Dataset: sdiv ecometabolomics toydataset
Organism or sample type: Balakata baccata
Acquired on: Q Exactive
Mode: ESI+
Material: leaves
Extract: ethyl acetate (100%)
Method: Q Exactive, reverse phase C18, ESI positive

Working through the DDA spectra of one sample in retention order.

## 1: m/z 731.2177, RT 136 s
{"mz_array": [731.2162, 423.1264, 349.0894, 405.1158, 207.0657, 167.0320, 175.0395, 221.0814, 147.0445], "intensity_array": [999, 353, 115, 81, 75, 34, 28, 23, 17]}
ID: C33H40NaO17+; most likely C33H40O17 as [M+Na]+. No structure assigned. Class: Cinnamic acids and derivatives.
Peak assignments: 147.0445 C9H7O2+; 167.0320 C6H8NaO4+; 175.0395 C10H7O3+; 207.0657 C11H11O4+; 221.0814 C12H13O4+; 349.0894 C15H18NaO8+; 405.1158 C18H22NaO9+; 423.1264 C18H24NaO10+; 731.2162 precursor
Candidates for C33H40O17 [M+Na]+, with the chance of each: COc1cc(C=CC(=O)OC2C(O)C(CO)OC2(CO)OC2OC(COC(=O)C=Cc3ccc(O)cc3)C(O)C(O)C2O)cc(OC)c1OC, p=0.44; COc1cc(C=CC(=O)OC2C(O)C(CO)OC2(CO)OC2OC(COC(=O)c3ccccc3)C(OC(C)=O)C(O)C2O)cc(OC)c1OC, p=0.06; other, p=0.50

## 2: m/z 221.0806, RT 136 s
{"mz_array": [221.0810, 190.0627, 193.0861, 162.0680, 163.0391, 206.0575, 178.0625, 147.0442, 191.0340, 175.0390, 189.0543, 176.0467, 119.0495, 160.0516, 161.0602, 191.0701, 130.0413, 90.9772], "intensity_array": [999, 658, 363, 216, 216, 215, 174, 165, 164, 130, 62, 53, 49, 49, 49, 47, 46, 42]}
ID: Ion formula C12H13O4+; adduct and structure open. Class: Cinnamic acids and derivatives.
Peak assignments: 119.0495 C8H7O+ (loss of C4H6O3); 147.0442 C9H7O2+ (loss of C3H6O2); 161.0602 C10H9O2+ (loss of C2H4O2); 162.0680 C10H10O2+•; 163.0391 C9H7O3+ (loss of C3H6O); 175.0390 C10H7O3+ (loss of C2H6O); 178.0625 C10H10O3+•; 189.0543 C11H9O3+ (loss of CH4O); 190.0627 C11H10O3+•; 191.0340 C10H7O4+ (loss of C2H6); 191.0701 C11H11O3+ (loss of CH2O); 193.0861 C11H13O3+ (loss of CO); 206.0575 C11H10O4+•; 221.0810 precursor

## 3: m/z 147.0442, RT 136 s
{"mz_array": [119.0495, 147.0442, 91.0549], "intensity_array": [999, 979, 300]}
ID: Ion formula C9H7O2+; adduct and structure open.
Peak assignments: 91.0549 C7H7+ (loss of C2O2); 119.0495 C8H7O+ (loss of CO); 147.0442 precursor

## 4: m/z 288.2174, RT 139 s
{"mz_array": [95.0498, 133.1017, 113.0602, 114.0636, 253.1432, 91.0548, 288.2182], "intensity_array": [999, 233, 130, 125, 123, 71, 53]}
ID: Ion formula C15H30NO4+; adduct and structure open.
Peak assignments: 91.0548 C7H7+ (loss of C8H23NO4); 95.0498 C6H7O+ (loss of C9H23NO3); 113.0602 C6H9O2+ (loss of C9H21NO2); 133.1017 C10H13+ (loss of C5H17NO4); 288.2182 precursor

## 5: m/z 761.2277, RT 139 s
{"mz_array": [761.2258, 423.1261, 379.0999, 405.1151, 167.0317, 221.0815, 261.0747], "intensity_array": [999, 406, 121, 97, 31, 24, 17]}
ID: C34H42NaO18+; most likely C34H42O18 as [M+Na]+. No structure assigned. Class: Cinnamic acids and derivatives.
Peak assignments: 167.0317 C6H8NaO4+; 221.0815 C12H13O4+; 261.0747 C12H14NaO5+; 379.0999 C16H20NaO9+; 423.1261 C18H24NaO10+; 761.2258 precursor
Candidates for C34H42O18 [M+Na]+, with the chance of each: COc1cc(C=CC(=O)OCC2OC(OC3(CO)OC(CO)C(O)C3OC(=O)C=Cc3cc(OC)c(OC)c(OC)c3)C(O)C(O)C2O)ccc1O, p=0.17; COc1cc(C=CC(=O)OC2C(O)C(CO)OC2(CO)OC2OC(COC(=O)C=Cc3cc(OC)c(OC)c(OC)c3)C(O)C(O)C2O)ccc1O (in silico), p=0.05; other, p=0.78

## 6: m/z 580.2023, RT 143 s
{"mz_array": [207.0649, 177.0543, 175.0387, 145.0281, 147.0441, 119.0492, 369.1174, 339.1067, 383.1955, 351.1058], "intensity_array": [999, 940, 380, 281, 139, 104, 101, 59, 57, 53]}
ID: C27H34NO13+; most likely C27H30O13 as [M+NH4]+. No structure assigned. Class: Cinnamic acids and derivatives.
Peak assignments: 119.0492 C8H7O+; 145.0281 C9H5O2+; 147.0441 C9H7O2+; 175.0387 C10H7O3+; 177.0543 C10H9O3+; 207.0649 C11H11O4+; 339.1067 C16H19O8+; 369.1174 C17H21O9+
Candidates for C27H30O13 [M+NH4]+, with the chance of each: COc1cc(C=CC(=O)OC2OC(COC(=O)C=Cc3cc(OC)c(O)c(OC)c3)C(O)C(O)C2O)ccc1O (in silico), p=0.15; COc1cc(C=CC(=O)OCC2OC(OC(=O)C=Cc3cc(OC)c(O)c(OC)c3)C(O)C(O)C2O)ccc1O (in silico), p=0.05; other, p=0.80

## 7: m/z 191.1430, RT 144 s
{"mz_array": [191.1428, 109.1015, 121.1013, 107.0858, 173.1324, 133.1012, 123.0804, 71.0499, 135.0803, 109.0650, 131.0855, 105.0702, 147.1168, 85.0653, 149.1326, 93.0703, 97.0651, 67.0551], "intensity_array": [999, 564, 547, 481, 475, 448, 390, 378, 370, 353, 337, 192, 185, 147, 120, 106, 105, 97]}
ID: Ion formula C13H19O+; adduct and structure open.
Peak assignments: 67.0551 C5H7+ (loss of C8H12O); 71.0499 C4H7O+ (loss of C9H12); 85.0653 C5H9O+ (loss of C8H10); 93.0703 C7H9+ (loss of C6H10O); 97.0651 C6H9O+ (loss of C7H10); 105.0702 C8H9+ (loss of C5H10O); 107.0858 C8H11+ (loss of C5H8O); 109.0650 C7H9O+ (loss of C6H10); 109.1015 C8H13+ (loss of C5H6O); 121.1013 C9H13+ (loss of C4H6O); 123.0804 C8H11O+ (loss of C5H8); 131.0855 C10H11+ (loss of C3H8O); 133.1012 C10H13+ (loss of C3H6O); 135.0803 C9H11O+ (loss of C4H8); 147.1168 C11H15+ (loss of C2H4O); 149.1326 C11H17+ (loss of C2H2O); 173.1324 C13H17+ (loss of H2O); 191.1428 precursor

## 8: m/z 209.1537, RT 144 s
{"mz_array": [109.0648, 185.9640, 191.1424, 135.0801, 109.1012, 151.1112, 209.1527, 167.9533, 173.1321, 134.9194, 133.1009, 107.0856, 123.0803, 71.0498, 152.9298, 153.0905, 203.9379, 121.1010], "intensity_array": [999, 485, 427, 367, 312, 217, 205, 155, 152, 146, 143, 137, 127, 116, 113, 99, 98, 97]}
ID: Ion formula C13H21O2+; adduct and structure open.
Peak assignments: 71.0498 C4H7O+ (loss of C9H14O); 107.0856 C8H11+ (loss of C5H10O2); 109.0648 C7H9O+ (loss of C6H12O); 109.1012 C8H13+ (loss of C5H8O2); 121.1010 C9H13+ (loss of C4H8O2); 123.0803 C8H11O+ (loss of C5H10O); 133.1009 C10H13+ (loss of C3H8O2); 135.0801 C9H11O+ (loss of C4H10O); 151.1112 C10H15O+ (loss of C3H6O); 153.0905 C9H13O2+ (loss of C4H8); 173.1321 C13H17+ (loss of 2 H2O); 191.1424 C13H19O+ (loss of H2O); 209.1527 precursor

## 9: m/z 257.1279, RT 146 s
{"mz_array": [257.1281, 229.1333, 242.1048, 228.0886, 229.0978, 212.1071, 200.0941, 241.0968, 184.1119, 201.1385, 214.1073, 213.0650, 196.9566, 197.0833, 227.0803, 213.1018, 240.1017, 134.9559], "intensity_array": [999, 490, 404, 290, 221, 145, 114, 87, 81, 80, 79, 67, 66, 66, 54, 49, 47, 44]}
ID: Ion formula C15H17N2O2+; adduct and structure open.
Peak assignments: 184.1119 C13H14N+ (loss of C2H3NO2); 197.0833 C13H11NO+•; 200.0941 C12H12N2O+•; 201.1385 C13H17N2+ (loss of C2O2); 212.1071 C14H14NO+ (loss of CH3NO); 213.1018 C13H13N2O+ (loss of C2H4O); 228.0886 C13H12N2O2+•; 229.0978 C13H13N2O2+ (loss of C2H4); 229.1333 C14H17N2O+ (loss of CO); 240.1017 C15H14NO2+ (loss of NH3); 241.0968 C14H13N2O2+ (loss of CH4); 242.1048 C14H14N2O2+•; 257.1281 precursor

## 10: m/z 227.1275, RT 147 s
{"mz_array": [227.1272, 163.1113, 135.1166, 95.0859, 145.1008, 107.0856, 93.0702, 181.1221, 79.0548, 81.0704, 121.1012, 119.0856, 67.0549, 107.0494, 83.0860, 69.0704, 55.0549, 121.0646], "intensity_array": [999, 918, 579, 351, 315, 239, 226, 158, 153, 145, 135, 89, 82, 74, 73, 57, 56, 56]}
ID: C12H19O4+; most likely C12H18O4 as [M+H]+. No structure assigned.
Peak assignments: 55.0549 C4H7+ (loss of C8H12O4); 67.0549 C5H7+ (loss of C7H12O4); 69.0704 C5H9+ (loss of C7H10O4); 79.0548 C6H7+ (loss of C6H12O4); 81.0704 C6H9+ (loss of C6H10O4); 83.0860 C6H11+ (loss of C6H8O4); 93.0702 C7H9+ (loss of C5H10O4); 95.0859 C7H11+ (loss of C5H8O4); 107.0494 C7H7O+ (loss of C5H12O3); 107.0856 C8H11+ (loss of C4H8O4); 119.0856 C9H11+ (loss of C3H8O4); 121.0646 C8H9O+ (loss of C4H10O3); 121.1012 C9H13+ (loss of C3H6O4); 135.1166 C10H15+ (loss of C2H4O4); 145.1008 C11H13+ (loss of CH6O4); 163.1113 C11H15O+ (loss of CH2O2 + H2O); 181.1221 C11H17O2+ (loss of CH2O2); 227.1272 precursor

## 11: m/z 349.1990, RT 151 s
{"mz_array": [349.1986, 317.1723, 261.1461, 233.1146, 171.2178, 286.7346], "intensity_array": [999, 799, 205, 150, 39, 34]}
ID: C18H30NaO5+; most likely C18H30O5 as [M+Na]+. No structure assigned.
Peak assignments: 233.1146 C12H18NaO3+ (loss of C6H12O2); 261.1461 C14H22NaO3+ (loss of C4H8O2); 317.1723 C17H26NaO4+ (loss of CH4O); 349.1986 precursor

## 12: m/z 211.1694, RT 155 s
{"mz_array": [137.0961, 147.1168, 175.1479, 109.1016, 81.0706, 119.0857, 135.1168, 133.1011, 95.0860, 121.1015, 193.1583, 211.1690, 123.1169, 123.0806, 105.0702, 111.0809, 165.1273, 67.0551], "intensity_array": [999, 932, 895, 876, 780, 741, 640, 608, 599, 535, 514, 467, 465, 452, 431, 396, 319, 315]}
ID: C13H23O2+; most likely C13H22O2 as [M+H]+. No structure assigned.
Peak assignments: 67.0551 C5H7+ (loss of C8H16O2); 81.0706 C6H9+ (loss of C7H14O2); 95.0860 C7H11+ (loss of C6H12O2); 105.0702 C8H9+ (loss of C5H14O2); 109.1016 C8H13+ (loss of C5H10O2); 111.0809 C7H11O+ (loss of C6H12O); 121.1015 C9H13+ (loss of C4H10O2); 123.0806 C8H11O+ (loss of C5H12O); 123.1169 C9H15+ (loss of C4H8O2); 133.1011 C10H13+ (loss of C3H10O2); 135.1168 C10H15+ (loss of C3H8O2); 137.0961 C9H13O+ (loss of C4H10O); 147.1168 C11H15+ (loss of C2H8O2); 165.1273 C11H17O+ (loss of C2H6O); 175.1479 C13H19+ (loss of 2 H2O); 193.1583 C13H21O+ (loss of H2O); 211.1690 precursor
